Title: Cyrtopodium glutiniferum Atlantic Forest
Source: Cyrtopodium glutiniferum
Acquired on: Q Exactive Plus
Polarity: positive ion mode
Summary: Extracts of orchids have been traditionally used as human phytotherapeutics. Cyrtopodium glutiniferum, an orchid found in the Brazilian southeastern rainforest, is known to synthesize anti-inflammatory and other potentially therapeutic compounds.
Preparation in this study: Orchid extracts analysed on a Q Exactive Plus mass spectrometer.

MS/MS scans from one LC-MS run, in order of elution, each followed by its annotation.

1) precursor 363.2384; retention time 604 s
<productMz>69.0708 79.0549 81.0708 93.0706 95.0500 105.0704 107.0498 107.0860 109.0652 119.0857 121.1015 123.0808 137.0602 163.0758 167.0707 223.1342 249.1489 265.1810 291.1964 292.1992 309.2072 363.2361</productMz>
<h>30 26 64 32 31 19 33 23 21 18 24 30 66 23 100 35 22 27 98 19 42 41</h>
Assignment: Likely formula C18H34O7 ([M+H]+, ion C18H35O7+).

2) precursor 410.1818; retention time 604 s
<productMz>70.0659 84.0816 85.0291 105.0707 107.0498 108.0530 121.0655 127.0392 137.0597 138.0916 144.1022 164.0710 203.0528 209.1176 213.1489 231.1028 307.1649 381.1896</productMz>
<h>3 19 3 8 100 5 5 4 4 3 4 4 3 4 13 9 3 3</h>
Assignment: Likely formula C20H24O8 ([M+NH4]+, ion C20H28NO8+).

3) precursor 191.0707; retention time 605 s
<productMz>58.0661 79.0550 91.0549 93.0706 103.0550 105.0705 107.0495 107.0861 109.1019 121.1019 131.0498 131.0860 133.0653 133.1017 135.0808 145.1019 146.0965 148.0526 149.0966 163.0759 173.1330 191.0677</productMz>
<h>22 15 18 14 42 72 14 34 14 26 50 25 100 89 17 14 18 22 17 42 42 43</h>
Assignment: The ion is C11H11O3+.

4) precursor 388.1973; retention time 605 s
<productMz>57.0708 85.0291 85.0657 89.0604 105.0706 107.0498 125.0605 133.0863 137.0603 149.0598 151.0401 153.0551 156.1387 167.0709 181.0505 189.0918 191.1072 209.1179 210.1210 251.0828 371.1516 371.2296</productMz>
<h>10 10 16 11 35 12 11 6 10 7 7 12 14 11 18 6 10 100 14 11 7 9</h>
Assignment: Likely formula C18H26O8 ([M+NH4]+, ion C18H30NO8+).

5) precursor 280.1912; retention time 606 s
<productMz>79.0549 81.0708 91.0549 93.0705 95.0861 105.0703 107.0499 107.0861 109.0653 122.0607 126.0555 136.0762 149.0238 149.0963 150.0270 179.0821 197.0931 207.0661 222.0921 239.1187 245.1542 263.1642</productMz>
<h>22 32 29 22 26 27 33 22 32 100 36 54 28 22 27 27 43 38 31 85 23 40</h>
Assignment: The ion is C16H26NO3+.

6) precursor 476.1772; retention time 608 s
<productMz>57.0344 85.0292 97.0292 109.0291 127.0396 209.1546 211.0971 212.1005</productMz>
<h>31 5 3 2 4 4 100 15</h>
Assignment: Likely formula C20H26O12 ([M+NH4]+, ion C20H30NO12+). Class: Organooxygen compounds.
Ranked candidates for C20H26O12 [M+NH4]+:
- CCC(=O)c1cc(OC)c(OC2OC(COC(=O)CC(=O)O)C(O)C(O)C2O)c(OC)c1 (in silico) (0.16)
- other (0.84)

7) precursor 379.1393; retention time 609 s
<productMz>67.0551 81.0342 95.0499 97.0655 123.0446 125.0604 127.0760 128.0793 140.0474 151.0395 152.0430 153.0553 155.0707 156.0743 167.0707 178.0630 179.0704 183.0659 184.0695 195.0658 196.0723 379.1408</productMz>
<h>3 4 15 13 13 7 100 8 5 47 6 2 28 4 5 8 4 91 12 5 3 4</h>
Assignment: The ion is C19H23O8+.

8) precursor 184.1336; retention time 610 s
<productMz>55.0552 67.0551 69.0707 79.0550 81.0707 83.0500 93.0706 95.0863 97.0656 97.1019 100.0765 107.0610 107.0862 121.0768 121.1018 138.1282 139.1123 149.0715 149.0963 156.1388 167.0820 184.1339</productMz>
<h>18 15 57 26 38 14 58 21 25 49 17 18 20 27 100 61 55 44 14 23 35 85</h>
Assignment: The ion is C10H18NO2+.
Ranked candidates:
- azacycloundecane-2,11-dione, O=C1CCCCCCCCC(=O)N1 as [M+H]+ (0.08)
- 10-amino-10-oxodecanoic acid, NC(=O)CCCCCCCCC(=O)O as [M+H-H2O]+ (0.05)
- other (0.87)

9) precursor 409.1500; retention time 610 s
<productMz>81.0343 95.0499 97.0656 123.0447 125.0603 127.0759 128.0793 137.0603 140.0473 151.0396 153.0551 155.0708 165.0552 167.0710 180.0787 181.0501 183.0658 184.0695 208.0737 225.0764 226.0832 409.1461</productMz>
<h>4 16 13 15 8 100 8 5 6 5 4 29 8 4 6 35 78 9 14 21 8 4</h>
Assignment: Likely formula C20H24O9 ([M+H]+, ion C20H25O9+).
Ranked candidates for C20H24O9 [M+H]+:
- COc1cc(C(=O)C(CO)Oc2c(OC)cc(CO)cc2OC)cc(OC)c1O (in silico) (0.11)
- other (0.89)

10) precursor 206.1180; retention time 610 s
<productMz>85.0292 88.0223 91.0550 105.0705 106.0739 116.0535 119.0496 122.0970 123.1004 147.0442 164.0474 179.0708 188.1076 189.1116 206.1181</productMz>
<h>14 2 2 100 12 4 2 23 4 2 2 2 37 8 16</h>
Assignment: Likely formula C12H15NO2 ([M+H]+, ion C12H16NO2+).
Ranked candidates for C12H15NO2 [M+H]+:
- 4-oxo-N-(2-phenylethyl)butanamide, O=CCCC(=O)NCCc1ccccc1 (0.47)
- other (0.53)

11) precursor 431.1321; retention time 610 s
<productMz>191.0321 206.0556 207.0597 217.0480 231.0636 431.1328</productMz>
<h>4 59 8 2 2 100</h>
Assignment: Likely formula C20H24O9 ([M+Na]+, ion C20H24NaO9+).
Ranked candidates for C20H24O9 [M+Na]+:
- COc1cc(C(=O)C(CO)Oc2c(OC)cc(CO)cc2OC)cc(OC)c1O (in silico) (0.14)
- other (0.86)

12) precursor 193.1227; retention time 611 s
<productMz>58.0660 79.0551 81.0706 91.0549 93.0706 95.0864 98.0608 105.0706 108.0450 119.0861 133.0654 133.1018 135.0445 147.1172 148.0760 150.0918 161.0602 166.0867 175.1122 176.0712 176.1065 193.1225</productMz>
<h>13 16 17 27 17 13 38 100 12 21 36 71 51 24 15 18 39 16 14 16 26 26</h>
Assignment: The ion is C12H17O2+.

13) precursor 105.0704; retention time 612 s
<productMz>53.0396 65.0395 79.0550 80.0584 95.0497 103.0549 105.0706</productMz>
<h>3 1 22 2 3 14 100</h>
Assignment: The ion is C8H9+.

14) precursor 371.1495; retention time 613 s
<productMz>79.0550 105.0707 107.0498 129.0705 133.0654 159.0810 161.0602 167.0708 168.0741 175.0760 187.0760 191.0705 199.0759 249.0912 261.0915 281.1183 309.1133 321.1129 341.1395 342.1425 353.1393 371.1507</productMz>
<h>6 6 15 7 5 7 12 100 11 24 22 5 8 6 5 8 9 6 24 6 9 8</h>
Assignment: Tentative composition C21H23O6+.

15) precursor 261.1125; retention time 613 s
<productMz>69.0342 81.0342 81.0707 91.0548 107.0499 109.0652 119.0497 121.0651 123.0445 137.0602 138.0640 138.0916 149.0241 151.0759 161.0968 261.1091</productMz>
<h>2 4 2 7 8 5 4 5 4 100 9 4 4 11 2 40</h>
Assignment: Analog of Dihydroresveratrol (Oc1ccc(CCc2cc(O)cc(O)c2)cc1); mass difference +30.0106, +CH2O. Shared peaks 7, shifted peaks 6. Likely C15H16O4, observed as [M+H]+. The link is tentative.

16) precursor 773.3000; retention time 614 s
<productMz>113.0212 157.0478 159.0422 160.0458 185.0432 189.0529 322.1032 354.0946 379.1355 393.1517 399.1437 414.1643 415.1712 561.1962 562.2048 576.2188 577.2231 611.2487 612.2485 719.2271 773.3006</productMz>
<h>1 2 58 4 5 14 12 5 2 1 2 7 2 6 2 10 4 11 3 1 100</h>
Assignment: Likely formula C37H50O16 ([M+Na]+, ion C37H50NaO16+). Class: Lignan glycosides.

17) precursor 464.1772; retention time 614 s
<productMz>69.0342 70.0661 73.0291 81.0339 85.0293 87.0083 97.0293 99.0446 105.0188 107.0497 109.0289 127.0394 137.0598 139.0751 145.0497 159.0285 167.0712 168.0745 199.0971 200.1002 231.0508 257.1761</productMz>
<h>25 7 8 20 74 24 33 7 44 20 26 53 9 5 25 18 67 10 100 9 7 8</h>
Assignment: Likely formula C19H26O12 ([M+NH4]+, ion C19H30NO12+).

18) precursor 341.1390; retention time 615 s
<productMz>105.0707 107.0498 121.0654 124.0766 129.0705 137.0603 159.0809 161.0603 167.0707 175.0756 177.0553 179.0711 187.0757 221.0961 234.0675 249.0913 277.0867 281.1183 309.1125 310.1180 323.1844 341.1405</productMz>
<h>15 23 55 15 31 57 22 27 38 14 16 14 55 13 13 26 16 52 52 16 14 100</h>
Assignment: The ion is C20H21O5+.

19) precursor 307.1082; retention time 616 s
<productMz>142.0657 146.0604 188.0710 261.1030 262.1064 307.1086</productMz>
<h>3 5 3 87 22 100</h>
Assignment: Likely formula C18H14N2O3 ([M+H]+, ion C18H15N2O3+).

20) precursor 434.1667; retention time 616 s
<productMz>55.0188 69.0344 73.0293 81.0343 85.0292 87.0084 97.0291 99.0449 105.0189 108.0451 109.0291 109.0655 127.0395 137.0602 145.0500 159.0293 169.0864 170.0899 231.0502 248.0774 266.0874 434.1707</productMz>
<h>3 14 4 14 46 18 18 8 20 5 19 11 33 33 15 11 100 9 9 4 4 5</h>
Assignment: Likely formula C18H24O11 ([M+NH4]+, ion C18H28NO11+).

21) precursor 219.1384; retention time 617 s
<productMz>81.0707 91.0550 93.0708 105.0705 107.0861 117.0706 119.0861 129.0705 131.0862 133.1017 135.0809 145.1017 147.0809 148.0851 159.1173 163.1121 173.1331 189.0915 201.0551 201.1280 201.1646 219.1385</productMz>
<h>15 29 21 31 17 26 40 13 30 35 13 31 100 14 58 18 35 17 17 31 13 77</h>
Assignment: The ion is C14H19O2+.

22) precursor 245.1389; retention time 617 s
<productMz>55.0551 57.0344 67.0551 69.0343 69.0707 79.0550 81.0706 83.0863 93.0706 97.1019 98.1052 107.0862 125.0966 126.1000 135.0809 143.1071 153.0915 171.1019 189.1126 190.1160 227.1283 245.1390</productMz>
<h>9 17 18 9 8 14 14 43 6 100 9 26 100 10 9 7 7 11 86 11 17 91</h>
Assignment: The ion is C12H21O5+. May be an in-source fragment.

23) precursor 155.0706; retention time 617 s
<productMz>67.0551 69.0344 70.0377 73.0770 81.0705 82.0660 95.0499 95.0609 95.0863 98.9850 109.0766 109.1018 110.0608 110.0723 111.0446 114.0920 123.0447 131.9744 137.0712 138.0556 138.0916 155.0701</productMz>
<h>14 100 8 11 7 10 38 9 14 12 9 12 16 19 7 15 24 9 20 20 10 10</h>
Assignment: The ion is C8H11O3+.

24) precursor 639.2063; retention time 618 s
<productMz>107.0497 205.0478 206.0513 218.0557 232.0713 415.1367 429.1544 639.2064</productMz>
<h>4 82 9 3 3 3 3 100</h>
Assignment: Likely formula C31H36O13 ([M+Na]+, ion C31H36NaO13+).

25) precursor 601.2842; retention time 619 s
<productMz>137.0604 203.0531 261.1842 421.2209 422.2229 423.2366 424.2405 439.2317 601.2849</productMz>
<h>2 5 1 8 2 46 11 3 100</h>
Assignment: Likely formula C27H46O13 ([M+Na]+, ion C27H46NaO13+).
